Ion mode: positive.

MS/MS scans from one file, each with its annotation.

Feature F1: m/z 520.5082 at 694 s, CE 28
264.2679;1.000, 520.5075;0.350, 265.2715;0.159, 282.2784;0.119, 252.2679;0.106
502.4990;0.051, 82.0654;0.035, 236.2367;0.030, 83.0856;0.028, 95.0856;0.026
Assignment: The ion is C34H66NO2+. Estimated probability 1.00.
Assigned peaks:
  520.5075: precursor
  502.4990: C34H64NO+ loss of H2O
  282.2784: C18H36NO+
  264.2679: C18H34N+
  252.2679: C17H34N+

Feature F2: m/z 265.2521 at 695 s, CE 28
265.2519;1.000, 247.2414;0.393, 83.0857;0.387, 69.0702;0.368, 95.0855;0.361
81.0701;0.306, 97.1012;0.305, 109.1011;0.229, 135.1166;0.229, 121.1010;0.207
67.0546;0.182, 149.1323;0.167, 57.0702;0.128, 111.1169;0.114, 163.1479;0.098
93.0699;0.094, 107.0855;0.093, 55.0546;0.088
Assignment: The ion is C18H33O+. Estimated probability 1.00.
Assigned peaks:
  265.2519: precursor
  247.2414: C18H31+ loss of H2O
  163.1479: C12H19+ loss of C6H14O
  149.1323: C11H17+ loss of C7H16O
  135.1166: C10H15+ loss of C8H18O
  121.1010: C9H13+ loss of C9H20O
  111.1169: C8H15+ loss of C10H18O
  109.1011: C8H13+ loss of C10H20O
  107.0855: C8H11+ loss of C10H22O
  97.1012: C7H13+ loss of C11H20O
  95.0855: C7H11+ loss of C11H22O
  93.0699: C7H9+ loss of C11H24O
  83.0857: C6H11+ loss of C12H22O
  81.0701: C6H9+ loss of C12H24O
  69.0702: C5H9+ loss of C13H24O
  67.0546: C5H7+ loss of C13H26O
  57.0702: C4H9+
  55.0546: C4H7+

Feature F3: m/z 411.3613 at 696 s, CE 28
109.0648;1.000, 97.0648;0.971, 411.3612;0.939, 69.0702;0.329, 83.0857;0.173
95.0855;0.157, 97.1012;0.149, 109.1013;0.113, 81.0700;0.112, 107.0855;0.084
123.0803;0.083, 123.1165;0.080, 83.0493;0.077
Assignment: The ion is C29H47O+. Estimated probability 1.00.
Assigned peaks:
  411.3612: precursor
  123.1165: C9H15+
  123.0803: C8H11O+
  109.1013: C8H13+
  109.0648: C7H9O+
  107.0855: C8H11+
  97.1012: C7H13+
  97.0648: C6H9O+
  95.0855: C7H11+
  83.0857: C6H11+
  83.0493: C5H7O+
  81.0700: C6H9+
  69.0702: C5H9+

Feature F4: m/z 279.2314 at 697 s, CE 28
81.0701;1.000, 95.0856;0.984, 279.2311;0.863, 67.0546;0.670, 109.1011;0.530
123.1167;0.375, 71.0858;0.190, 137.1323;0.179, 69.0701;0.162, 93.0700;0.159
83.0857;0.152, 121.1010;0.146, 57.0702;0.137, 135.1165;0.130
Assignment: The ion is C18H31O2+. Estimated probability 1.00.
Assigned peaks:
  279.2311: precursor
  137.1323: C10H17+ loss of C8H14O2
  135.1165: C10H15+ loss of C8H16O2
  123.1167: C9H15+ loss of C9H16O2
  121.1010: C9H13+ loss of C9H18O2
  109.1011: C8H13+ loss of C10H18O2
  95.0856: C7H11+ loss of C11H20O2
  93.0700: C7H9+ loss of C11H22O2
  83.0857: C6H11+ loss of C12H20O2
  81.0701: C6H9+ loss of C12H22O2
  71.0858: C5H11+
  69.0701: C5H9+
  67.0546: C5H7+
  57.0702: C4H9+

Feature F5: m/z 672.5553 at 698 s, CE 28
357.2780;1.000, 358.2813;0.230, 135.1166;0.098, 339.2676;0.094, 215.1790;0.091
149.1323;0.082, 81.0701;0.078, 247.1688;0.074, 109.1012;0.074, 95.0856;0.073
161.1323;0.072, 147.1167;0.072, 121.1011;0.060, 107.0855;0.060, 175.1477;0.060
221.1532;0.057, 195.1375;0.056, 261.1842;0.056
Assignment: Likely formula C42H70O5 ([M+NH4]+, ion C42H74NO5+). Estimated probability 0.98.
Assigned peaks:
  357.2780: C24H37O2+
  339.2676: C24H35O+
  261.1842: C17H25O2+
  247.1688: C16H23O2+
  221.1532: C14H21O2+
  215.1790: C16H23+
  195.1375: C12H19O2+
  175.1477: C13H19+
  161.1323: C12H17+
  149.1323: C11H17+
  147.1167: C11H15+
  135.1166: C10H15+
  121.1011: C9H13+
  109.1012: C8H13+
  107.0855: C8H11+
  95.0856: C7H11+
  81.0701: C6H9+
Chance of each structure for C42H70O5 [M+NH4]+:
  CCCCCC=CCC=CCCCCCCCC(=O)OC1CCC2(C)C(CCC3C2CC(O)C2(C)C(C(C)CCC(=O)O)CCC32)C1: 14%
  CCCCCC=CCC=CCCCCCCCC(=O)OC1CCC2(C)C(C1)CC(O)C1C2CCC2(C)C(C(C)CCC(=O)O)CCC12 (in silico): 11%
  not listed: 75%

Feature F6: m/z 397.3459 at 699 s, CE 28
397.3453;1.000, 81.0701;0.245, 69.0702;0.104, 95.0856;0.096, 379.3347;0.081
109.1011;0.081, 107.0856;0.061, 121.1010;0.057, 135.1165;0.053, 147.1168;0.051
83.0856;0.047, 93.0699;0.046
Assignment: The ion is C28H45O+. Class: Steroids and steroid derivatives. Estimated probability 1.00.
Assigned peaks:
  397.3453: precursor
  379.3347: C28H43+ loss of H2O
  147.1168: C11H15+
  135.1165: C10H15+
  121.1010: C9H13+
  109.1011: C8H13+
  107.0856: C8H11+
  95.0856: C7H11+
  93.0699: C7H9+
  83.0856: C6H11+
  81.0701: C6H9+
  69.0702: C5H9+

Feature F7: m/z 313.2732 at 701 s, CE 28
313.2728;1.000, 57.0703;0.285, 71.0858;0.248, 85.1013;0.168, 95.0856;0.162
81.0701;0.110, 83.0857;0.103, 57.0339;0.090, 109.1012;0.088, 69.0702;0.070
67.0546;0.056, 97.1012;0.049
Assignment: The ion is C19H37O3+. Estimated probability 1.00.
Assigned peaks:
  313.2728: precursor
  109.1012: C8H13+
  97.1012: C7H13+
  95.0856: C7H11+
  85.1013: C6H13+
  83.0857: C6H11+
  81.0701: C6H9+
  71.0858: C5H11+
  69.0702: C5H9+
  67.0546: C5H7+
  57.0703: C4H9+
  57.0339: C3H5O+

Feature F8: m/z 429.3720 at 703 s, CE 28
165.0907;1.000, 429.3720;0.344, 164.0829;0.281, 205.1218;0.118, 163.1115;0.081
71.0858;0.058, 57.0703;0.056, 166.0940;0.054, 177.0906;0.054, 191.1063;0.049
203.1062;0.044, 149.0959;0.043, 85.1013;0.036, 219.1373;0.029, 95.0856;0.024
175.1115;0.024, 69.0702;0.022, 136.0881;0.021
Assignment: The ion is C29H49O2+. Class: Prenol lipids. Estimated probability 0.98.
Assigned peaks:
  429.3720: precursor
  205.1218: C13H17O2+
  203.1062: C13H15O2+
  191.1063: C12H15O2+
  177.0906: C11H13O2+
  165.0907: C10H13O2+
  164.0829: C10H12O2+•
  163.1115: C11H15O+
  149.0959: C10H13O+
  71.0858: C5H11+
  57.0703: C4H9+

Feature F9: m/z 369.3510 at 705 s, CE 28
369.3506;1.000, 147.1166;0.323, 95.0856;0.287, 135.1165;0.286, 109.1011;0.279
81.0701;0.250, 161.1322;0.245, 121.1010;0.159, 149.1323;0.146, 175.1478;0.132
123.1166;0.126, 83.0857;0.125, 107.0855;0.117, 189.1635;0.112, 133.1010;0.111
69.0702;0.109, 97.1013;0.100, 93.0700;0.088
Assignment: The ion is C27H45+. Class: Steroids and steroid derivatives. Estimated probability 1.00.
Assigned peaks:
  369.3506: precursor
  189.1635: C14H21+ loss of C13H24
  175.1478: C13H19+ loss of C14H26
  161.1322: C12H17+
  149.1323: C11H17+
  147.1166: C11H15+
  135.1165: C10H15+
  133.1010: C10H13+
  123.1166: C9H15+
  121.1010: C9H13+
  109.1011: C8H13+
  107.0855: C8H11+
  97.1013: C7H13+
  95.0856: C7H11+
  93.0700: C7H9+
  83.0857: C6H11+
  81.0701: C6H9+
  69.0702: C5H9+

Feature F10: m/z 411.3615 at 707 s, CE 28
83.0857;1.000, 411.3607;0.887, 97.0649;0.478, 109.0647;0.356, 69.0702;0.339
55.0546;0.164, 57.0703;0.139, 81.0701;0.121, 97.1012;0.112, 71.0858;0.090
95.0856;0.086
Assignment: The ion is C29H47O+. Class: Steroids and steroid derivatives. Estimated probability 1.00.
Assigned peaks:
  411.3607: precursor
  109.0647: C7H9O+
  97.1012: C7H13+
  97.0649: C6H9O+
  95.0856: C7H11+
  83.0857: C6H11+
  81.0701: C6H9+
  71.0858: C5H11+
  69.0702: C5H9+
  57.0703: C4H9+
  55.0546: C4H7+

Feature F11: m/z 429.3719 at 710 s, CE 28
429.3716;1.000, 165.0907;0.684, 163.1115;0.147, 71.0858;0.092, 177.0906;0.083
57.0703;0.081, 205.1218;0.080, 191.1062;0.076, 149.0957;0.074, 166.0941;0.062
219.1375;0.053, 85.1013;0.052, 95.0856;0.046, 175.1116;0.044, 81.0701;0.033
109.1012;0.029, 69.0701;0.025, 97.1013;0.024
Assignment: The ion is C29H49O2+. Estimated probability 0.99.
Assigned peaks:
  429.3716: precursor
  219.1375: C14H19O2+
  205.1218: C13H17O2+
  191.1062: C12H15O2+
  177.0906: C11H13O2+
  175.1116: C12H15O+
  165.0907: C10H13O2+
  163.1115: C11H15O+
  149.0957: C10H13O+
  109.1012: C8H13+
  95.0856: C7H11+
  85.1013: C6H13+
  81.0701: C6H9+
  71.0858: C5H11+
  57.0703: C4H9+

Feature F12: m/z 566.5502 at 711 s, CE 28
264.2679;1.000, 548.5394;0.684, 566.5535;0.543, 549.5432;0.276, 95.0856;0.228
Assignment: Likely formula C36H71NO3 ([M+H]+, ion C36H72NO3+). Estimated probability 0.99.
Assigned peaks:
  566.5535: precursor
  548.5394: C36H70NO2+ loss of H2O
  264.2679: C18H34N+
  95.0856: C7H11+
